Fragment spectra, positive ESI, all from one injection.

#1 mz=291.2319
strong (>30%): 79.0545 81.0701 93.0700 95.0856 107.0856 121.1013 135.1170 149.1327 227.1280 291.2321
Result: Ion formula C19H31O2+; adduct and structure open. Likely class: Fatty Acyls. Estimated probability 1.00. Elutes at 4.3 min.

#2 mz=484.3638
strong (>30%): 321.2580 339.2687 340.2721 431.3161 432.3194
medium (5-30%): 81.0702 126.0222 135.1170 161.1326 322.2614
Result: Ion C27H50NO6+, likely [M+NH4]+ of C27H46O6; structure open. Likely class: Steroids and steroid derivatives. Estimated probability 0.97. Elutes at 4.5 min.
Structure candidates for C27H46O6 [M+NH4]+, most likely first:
- CC(CCC(=O)OCC(O)CO)C1CCC2C3CCC4CC(O)CCC4(C)C3CC(O)C12C (in silico), p=0.08
- CC(CCC(=O)OCC(O)CO)C1CCC2C3C(O)CC4CC(O)CCC4(C)C3CCC12C (in silico), p=0.03
- other, p=0.89

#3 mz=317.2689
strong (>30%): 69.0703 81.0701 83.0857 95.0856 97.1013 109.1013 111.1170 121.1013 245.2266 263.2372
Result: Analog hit: 8-hydroxy-8-(3-octyloxiran-2-yl)octanoic acid | CCCCCCCCC1OC1C(O)CCCCCCC(=O)O | [M+H]+ | delta +2.0157 | +H2. Likely C18H36O4, observed as [M+H]+. The link is tentative. Elutes at 4.3 min.

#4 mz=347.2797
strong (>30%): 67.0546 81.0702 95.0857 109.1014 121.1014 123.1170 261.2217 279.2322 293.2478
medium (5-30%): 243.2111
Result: Ion C19H39O5+, likely [M+H]+ of C19H38O5; structure open. Likely class: Fatty Acyls. Estimated probability 0.99. Elutes at 4.4 min.
Structure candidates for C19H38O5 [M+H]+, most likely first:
- methyl (9S,12S,13S)-9,12,13-trihydroxyoctadecanoate, CCCCCC(O)C(O)CCC(O)CCCCCCCC(=O)OC, p=0.30
- methyl 9,10,13-trihydroxyoctadecanoate, CCCCCC(O)CCC(O)C(O)CCCCCCCC(=O)OC, p=0.05
- methyl 9,10,12-trihydroxyoctadecanoate, CCCCCCC(O)CC(O)C(O)CCCCCCCC(=O)OC, p=0.03
- CCCCCC(O)C(O)CC(O)CCCCCCCCC(=O)OC (in silico), p=0.03
- other, p=0.59

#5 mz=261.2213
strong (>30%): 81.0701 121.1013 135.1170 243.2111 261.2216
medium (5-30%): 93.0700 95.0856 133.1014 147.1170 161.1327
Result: Ion formula C18H29O+; adduct and structure open. Estimated probability 1.00. Elutes at 4.4 min.

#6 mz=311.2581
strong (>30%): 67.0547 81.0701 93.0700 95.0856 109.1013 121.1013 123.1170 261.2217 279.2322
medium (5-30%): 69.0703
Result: The ion is best explained as C19H35O3+. Elutes at 4.4 min.

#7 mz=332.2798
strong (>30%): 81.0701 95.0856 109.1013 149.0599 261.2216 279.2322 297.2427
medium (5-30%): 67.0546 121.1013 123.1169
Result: Ion C18H38NO4+, likely [M+NH4]+ of C18H34O4; structure open. Estimated probability 0.96. Elutes at 4.5 min.

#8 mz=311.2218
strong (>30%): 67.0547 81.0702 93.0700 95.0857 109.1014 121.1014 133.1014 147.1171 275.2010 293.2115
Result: Ion formula C18H31O4+; adduct and structure open. Likely class: Fatty Acyls. Estimated probability 1.00. Elutes at 4.3 min.

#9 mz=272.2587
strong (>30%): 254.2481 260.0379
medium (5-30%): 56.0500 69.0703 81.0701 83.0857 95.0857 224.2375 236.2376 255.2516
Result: Ion C16H34NO2+, likely [M+H]+ of C16H33NO2; structure open. Estimated probability 0.98. Elutes at 4.3 min.

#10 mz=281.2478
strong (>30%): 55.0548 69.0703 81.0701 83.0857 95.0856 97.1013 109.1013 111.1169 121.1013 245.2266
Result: Ion formula C18H33O2+; adduct and structure open. Likely class: Fatty Acyls. Estimated probability 1.00. Elutes at 4.3 min.

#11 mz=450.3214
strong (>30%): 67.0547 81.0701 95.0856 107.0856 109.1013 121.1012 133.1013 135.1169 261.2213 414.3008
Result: Ion formula C26H44NO5+; adduct and structure open. Estimated probability 1.00. Elutes at 4.3 min.

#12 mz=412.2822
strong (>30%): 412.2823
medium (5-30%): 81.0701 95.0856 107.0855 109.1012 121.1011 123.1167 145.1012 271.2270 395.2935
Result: Ion formula C24H39NNaO3+; adduct and structure open. Likely class: Steroids and steroid derivatives. This ion alone may not settle the call. Estimated probability 0.95. Elutes at 4.3 min.

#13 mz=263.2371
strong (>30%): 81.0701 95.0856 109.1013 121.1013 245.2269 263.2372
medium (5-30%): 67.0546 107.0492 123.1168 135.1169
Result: Ion formula C18H31O+; adduct and structure open. Estimated probability 0.99. Elutes at 4.3 min.

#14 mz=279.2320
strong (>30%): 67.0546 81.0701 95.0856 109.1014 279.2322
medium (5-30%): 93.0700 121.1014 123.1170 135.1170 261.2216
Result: Ion formula C18H31O2+; adduct and structure open. Likely class: Fatty Acyls. Estimated probability 1.00. Elutes at 4.4 min.

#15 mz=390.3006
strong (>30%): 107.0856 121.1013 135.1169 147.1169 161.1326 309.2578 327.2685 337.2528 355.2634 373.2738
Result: Ion formula C24H40NO3+; adduct and structure open. Likely class: Steroids and steroid derivatives. Estimated probability 0.99. Elutes at 4.3 min.

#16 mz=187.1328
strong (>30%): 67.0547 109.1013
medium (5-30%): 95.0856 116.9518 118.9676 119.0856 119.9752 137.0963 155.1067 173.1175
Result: Ion C10H19O3+, likely [M+H]+ of C10H18O3; structure open. Estimated probability 0.94. Elutes at 4.3 min.
Structure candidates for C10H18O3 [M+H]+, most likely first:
- Methyl 9-oxononanoate, COC(=O)CCCCCCCC=O, p=0.12
- other, p=0.88

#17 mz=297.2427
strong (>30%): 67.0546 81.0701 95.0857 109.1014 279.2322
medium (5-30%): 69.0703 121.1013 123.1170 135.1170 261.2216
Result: Ion formula C18H33O3+; adduct and structure open. Estimated probability 1.00. Elutes at 4.4 min.

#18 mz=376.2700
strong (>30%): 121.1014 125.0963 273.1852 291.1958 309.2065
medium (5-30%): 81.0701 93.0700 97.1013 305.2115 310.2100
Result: Ion C19H38NO6+, likely [M+NH4]+ of C19H34O6; structure open. Estimated probability 0.98. Elutes at 4.4 min.

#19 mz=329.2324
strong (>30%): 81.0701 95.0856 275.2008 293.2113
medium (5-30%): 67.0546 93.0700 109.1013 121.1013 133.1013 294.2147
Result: Ion formula C18H33O5+; adduct and structure open. Likely class: Fatty Acyls. Estimated probability 1.00. Elutes at 4.3 min.

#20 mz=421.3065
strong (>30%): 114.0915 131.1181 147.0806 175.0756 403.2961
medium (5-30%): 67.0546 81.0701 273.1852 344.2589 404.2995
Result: Ion C24H41N2O4+, likely [M+H]+ of C24H40N2O4; structure open. Estimated probability 0.83. Elutes at 4.4 min.

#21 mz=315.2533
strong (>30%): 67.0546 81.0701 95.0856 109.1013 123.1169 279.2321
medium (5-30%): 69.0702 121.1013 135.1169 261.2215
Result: Ion C18H35O4+, likely [M+H]+ of C18H34O4; structure open. Estimated probability 0.80. Elutes at 4.4 min.
Structure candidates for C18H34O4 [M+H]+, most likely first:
- 18-hydroxy-(9,10)-epoxy-octadecanoate, O=C(O)CCCCCCCC1OC1CCCCCCCCO, p=0.10
- other, p=0.90

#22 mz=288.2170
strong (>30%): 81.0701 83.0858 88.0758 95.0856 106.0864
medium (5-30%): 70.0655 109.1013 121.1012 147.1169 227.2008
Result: Ion formula C15H30NO4+; adduct and structure open. Estimated probability 0.96. Elutes at 4.3 min.

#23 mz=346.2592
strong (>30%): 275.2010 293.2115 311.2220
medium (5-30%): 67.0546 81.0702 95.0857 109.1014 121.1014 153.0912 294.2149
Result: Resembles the [M+NH4]+ spectrum of alprostadil (CCCCCC(O)C=CC1C(O)CC(=O)C1CCCCCCC(=O)O, m/z 372.2744); the precursor differs by -C2H2. Ion C18H36NO5+, neutral C18H32O5. Treat the relationship as a lead only. Elutes at 4.3 min.

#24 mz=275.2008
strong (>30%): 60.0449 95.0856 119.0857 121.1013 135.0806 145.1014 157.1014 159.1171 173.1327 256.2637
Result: Ion formula C18H27O2+; adduct and structure open. Likely class: Prenol lipids. Possibly formed in the source. Estimated probability 1.00. Elutes at 4.4 min.

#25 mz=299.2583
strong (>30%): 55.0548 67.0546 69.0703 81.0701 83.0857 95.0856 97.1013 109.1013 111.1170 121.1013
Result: Ion formula C18H35O3+; adduct and structure open. Estimated probability 1.00. Elutes at 4.3 min.

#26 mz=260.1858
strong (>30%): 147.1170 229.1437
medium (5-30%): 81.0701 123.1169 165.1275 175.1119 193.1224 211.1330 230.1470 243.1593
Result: Ion formula C13H26NO4+; adduct and structure open. Estimated probability 1.00. Elutes at 4.3 min.

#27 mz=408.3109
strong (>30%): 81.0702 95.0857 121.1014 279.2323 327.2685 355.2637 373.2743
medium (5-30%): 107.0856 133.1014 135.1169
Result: Ion formula C24H42NO4+; adduct and structure open. Estimated probability 1.00. Elutes at 4.4 min.

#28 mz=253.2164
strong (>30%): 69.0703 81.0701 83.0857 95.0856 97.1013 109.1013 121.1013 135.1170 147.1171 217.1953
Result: Ion formula C16H29O2+; adduct and structure open. Estimated probability 1.00. Elutes at 4.5 min.

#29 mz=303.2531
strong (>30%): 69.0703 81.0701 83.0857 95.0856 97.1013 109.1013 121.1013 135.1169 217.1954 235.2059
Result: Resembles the [M+H]+ spectrum of Nephrosteranic acid (CCCCCCCCCCCC1OC(=O)C(C)C1C(=O)O, m/z 299.2217); the precursor differs by +H4. That gives C17H34O4 ([M+H]+). The link is tentative. Elutes at 4.4 min.

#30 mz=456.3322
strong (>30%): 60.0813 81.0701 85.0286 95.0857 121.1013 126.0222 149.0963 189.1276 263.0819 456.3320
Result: CAR 18:2;O2, C25H45NO6, [M+H]+; acylcarnitine by its class-specific fragments. Elutes at 4.3 min.

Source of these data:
Organism: Mus musculus
Instrument: Q Exactive
Sample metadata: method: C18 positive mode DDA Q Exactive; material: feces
Study: Maternal Infant Mouse Antibiotics
